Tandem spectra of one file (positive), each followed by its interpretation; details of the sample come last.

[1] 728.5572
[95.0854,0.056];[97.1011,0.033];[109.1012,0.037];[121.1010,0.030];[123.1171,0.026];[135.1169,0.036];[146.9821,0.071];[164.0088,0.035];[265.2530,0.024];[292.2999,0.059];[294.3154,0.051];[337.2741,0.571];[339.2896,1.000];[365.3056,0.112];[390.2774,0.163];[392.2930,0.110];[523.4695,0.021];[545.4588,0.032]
Likely formula C41H78NO7P ([M+H]+, ion C41H79NO7P+). Likely class: Glycerophospholipids. (p = 0.99). RT = 3607 s.
Peak assignments: 95.0854 C7H11+; 292.2999 C20H38N+; 294.3154 C20H40N+; 337.2741 C21H37O3+; 339.2896 C21H39O3+; 365.3056 C23H41O3+; 390.2774 C20H41NO4P+; 392.2930 C20H43NO4P+

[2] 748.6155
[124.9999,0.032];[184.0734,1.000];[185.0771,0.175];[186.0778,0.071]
Level 3: PC O-34:0 | C42H86NO7P | [M+H]+. RT = 3612 s.
Peak assignments: 184.0734 C5H15NO4P+

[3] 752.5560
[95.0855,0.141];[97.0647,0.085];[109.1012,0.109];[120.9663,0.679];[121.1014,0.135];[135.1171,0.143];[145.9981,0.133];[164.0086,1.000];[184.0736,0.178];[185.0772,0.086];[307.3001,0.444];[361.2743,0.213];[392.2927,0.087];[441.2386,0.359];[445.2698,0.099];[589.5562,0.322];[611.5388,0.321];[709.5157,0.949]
The ion is C41H80NNaO7P+. Likely class: Glycerophospholipids. Another ion of the same compound would help confirm this. (p = 0.91). RT = 3658 s.
Peak assignments: 95.0855 C7H11+; 97.0647 C6H9O+; 109.1012 C8H13+; 121.1014 C9H13+; 135.1171 C10H15+; 145.9981 C2H6NNaO3P+; 164.0086 C2H8NNaO4P+; 307.3001 C21H39O+; 361.2743 C23H37O3+; 441.2386 C21H39NaO6P+; 611.5388 C39H72NaO3+ (loss of C2H8NO4P); 709.5157 C39H75NaO7P+ (loss of C2H5N)

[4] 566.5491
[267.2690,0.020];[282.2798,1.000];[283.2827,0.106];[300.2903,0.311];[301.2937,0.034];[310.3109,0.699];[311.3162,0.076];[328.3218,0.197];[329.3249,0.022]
Likely formula C36H71NO3 ([M+H]+, ion C36H72NO3+). Likely class: Fatty Acyls. (p = 0.99). RT = 3704 s.
Structure candidates for C36H71NO3 [M+H]+, most likely first: N-hexadecanoyl-N-(2-hydroxyethyl)octadecanamide, CCCCCCCCCCCCCCCCCC(=O)N(CCO)C(=O)CCCCCCCCCCCCCCC, p=6%; CCCCCCCCCCCCCCCCCC(=O)NCCOC(=O)CCCCCCCCCCCCCCC (in silico), p=3%; CCCCCCCCCCCCCCCCCC(=O)OCCNC(=O)CCCCCCCCCCCCCCC (in silico), p=3%; not listed, p=88%
Peak assignments: 282.2798 C18H36NO+; 300.2903 C18H38NO2+; 310.3109 C20H40NO+; 328.3218 C20H42NO2+

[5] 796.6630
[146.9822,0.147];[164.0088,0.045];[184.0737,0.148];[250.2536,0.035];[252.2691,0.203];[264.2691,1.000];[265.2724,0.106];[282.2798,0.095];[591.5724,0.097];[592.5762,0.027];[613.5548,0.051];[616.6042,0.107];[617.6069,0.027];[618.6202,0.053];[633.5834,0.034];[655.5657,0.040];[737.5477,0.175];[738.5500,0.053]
Head-group and chain ions give hexosylceramide: HexCer 18:1;O2/23:1, C47H89NO8, [M+H]+. RT = 3706 s.
Peak assignments: 252.2691 C17H34N+; 264.2691 C18H34N+; 282.2798 C18H36NO+; 591.5724 C39H75O3+; 616.6042 C41H78NO2+ (loss of C6H12O6); 618.6202 C41H80NO2+ (loss of C6H10O6)

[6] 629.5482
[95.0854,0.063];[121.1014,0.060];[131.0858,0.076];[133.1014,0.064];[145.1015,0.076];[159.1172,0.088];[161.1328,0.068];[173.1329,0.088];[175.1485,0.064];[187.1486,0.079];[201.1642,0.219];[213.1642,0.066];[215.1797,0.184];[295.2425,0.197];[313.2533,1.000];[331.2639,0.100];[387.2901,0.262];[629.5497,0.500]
The ion is C41H73O4+. (p = 1.00). RT = 3715 s.
Peak assignments: 95.0854 C7H11+; 121.1014 C9H13+; 131.0858 C10H11+; 133.1014 C10H13+; 145.1015 C11H13+; 159.1172 C12H15+; 161.1328 C12H17+; 173.1329 C13H17+; 175.1485 C13H19+; 187.1486 C14H19+; 201.1642 C15H21+; 213.1642 C16H21+; 215.1797 C16H23+; 295.2425 C22H31+; 313.2533 C22H33O+; 331.2639 C22H35O2+; 387.2901 C25H39O3+; 629.5497 C41H73O4+ (precursor)

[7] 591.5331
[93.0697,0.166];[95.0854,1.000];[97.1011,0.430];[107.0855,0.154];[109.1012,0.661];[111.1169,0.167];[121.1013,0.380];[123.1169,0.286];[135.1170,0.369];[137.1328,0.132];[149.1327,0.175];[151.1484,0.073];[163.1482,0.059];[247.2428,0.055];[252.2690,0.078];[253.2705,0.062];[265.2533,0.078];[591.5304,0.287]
Likely formula C38H72O5 ([M+H-H2O]+, ion C38H71O4+). (p = 0.94). RT = 3764 s.
Peak assignments: 93.0697 C7H9+; 95.0854 C7H11+; 97.1011 C7H13+; 107.0855 C8H11+; 109.1012 C8H13+; 111.1169 C8H15+; 121.1013 C9H13+; 123.1169 C9H15+; 135.1170 C10H15+; 137.1328 C10H17+; 149.1327 C11H17+; 151.1484 C11H19+; 163.1482 C12H19+; 247.2428 C18H31+; 265.2533 C18H33O+; 591.5304 C38H71O4+ (precursor)

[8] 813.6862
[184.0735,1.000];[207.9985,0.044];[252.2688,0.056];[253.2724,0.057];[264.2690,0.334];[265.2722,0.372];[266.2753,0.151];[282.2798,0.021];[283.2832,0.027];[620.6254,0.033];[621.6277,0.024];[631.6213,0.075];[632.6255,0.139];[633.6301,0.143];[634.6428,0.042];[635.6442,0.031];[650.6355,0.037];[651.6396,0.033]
SM 42:2;O2, C47H93N2O6P, [M+H]+; sphingomyelin by its class-specific fragments. RT = 3772 s.
Peak assignments: 184.0735 C5H15NO4P+; 252.2688 C17H34N+; 264.2690 C18H34N+; 631.6213 C46H79+ (loss of CH15N2O6P); 633.6301 C41H81N2O2+ (loss of C6H13O4P)

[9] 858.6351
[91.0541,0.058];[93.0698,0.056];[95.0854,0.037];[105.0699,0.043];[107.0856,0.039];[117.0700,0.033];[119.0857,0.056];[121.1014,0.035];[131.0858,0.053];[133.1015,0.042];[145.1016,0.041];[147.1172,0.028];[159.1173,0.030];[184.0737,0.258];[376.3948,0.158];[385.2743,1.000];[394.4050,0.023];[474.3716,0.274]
The ion is C51H89NO7P+. Likely class: Glycerophospholipids. (p = 0.98). RT = 3774 s.
Peak assignments: 91.0541 C7H7+; 93.0698 C7H9+; 105.0699 C8H9+; 119.0857 C9H11+; 131.0858 C10H11+; 133.1015 C10H13+; 145.1016 C11H13+; 184.0737 C5H15NO4P+; 376.3948 C26H50N+; 385.2743 C25H37O3+

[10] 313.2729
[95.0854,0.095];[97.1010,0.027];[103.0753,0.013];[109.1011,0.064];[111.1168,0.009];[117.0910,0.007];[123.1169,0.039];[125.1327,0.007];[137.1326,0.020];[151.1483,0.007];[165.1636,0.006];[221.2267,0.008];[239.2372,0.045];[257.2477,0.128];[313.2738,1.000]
The ion is C19H37O3+. Likely class: Glycerolipids. (p = 1.00). RT = 3794 s.
Peak assignments: 95.0854 C7H11+; 97.1010 C7H13+; 103.0753 C5H11O2+; 109.1011 C8H13+; 111.1168 C8H15+; 117.0910 C6H13O2+ (loss of C13H24O); 123.1169 C9H15+ (loss of C10H22O3); 125.1327 C9H17+ (loss of C10H20O3); 137.1326 C10H17+ (loss of C9H20O3); 151.1483 C11H19+ (loss of C8H18O3); 165.1636 C12H21+ (loss of C7H16O3); 221.2267 C16H29+ (loss of C3H8O3); 239.2372 C16H31O+ (loss of C3H6O2); 257.2477 C16H33O2+ (loss of C3H4O); 313.2738 C19H37O3+ (precursor)

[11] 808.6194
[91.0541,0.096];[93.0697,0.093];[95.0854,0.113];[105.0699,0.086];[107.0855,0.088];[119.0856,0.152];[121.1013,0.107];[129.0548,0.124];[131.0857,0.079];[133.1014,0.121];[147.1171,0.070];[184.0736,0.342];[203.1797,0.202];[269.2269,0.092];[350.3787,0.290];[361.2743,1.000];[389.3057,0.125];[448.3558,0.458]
The ion is C47H87NO7P+. Likely class: Glycerophospholipids. (p = 0.99). RT = 3808 s.
Peak assignments: 91.0541 C7H7+; 93.0697 C7H9+; 95.0854 C7H11+; 105.0699 C8H9+; 107.0855 C8H11+; 119.0856 C9H11+; 121.1013 C9H13+; 129.0548 C6H9O3+; 131.0857 C10H11+; 133.1014 C10H13+; 147.1171 C11H15+; 184.0736 C5H15NO4P+; 203.1797 C15H23+; 269.2269 C20H29+; 350.3787 C24H48N+; 361.2743 C23H37O3+; 389.3057 C25H41O3+; 448.3558 C24H51NO4P+

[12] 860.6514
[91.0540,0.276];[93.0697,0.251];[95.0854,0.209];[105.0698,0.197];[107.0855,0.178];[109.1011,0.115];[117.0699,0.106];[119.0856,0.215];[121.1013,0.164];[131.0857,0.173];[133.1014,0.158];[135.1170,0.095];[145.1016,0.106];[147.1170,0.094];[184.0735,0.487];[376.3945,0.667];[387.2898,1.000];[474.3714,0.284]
The ion is C51H91NO7P+. Likely class: Glycerophospholipids. (p = 0.93). RT = 3824 s.
Peak assignments: 91.0540 C7H7+; 93.0697 C7H9+; 95.0854 C7H11+; 105.0698 C8H9+; 107.0855 C8H11+; 109.1011 C8H13+; 117.0699 C9H9+; 119.0856 C9H11+; 121.1013 C9H13+; 131.0857 C10H11+; 133.1014 C10H13+; 135.1170 C10H15+; 145.1016 C11H13+; 147.1170 C11H15+; 184.0735 C5H15NO4P+; 376.3945 C26H50N+; 387.2898 C25H39O3+; 474.3714 C26H53NO4P+

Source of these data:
Organism or sample type: Homo sapiens
Mass spectrometer: LTQ Orbitrap Velos
Run details: treatment: mock infection; material: Calu-3 2B4 cells; time: 0 hours; method: lipidomics, positive mode
Dataset: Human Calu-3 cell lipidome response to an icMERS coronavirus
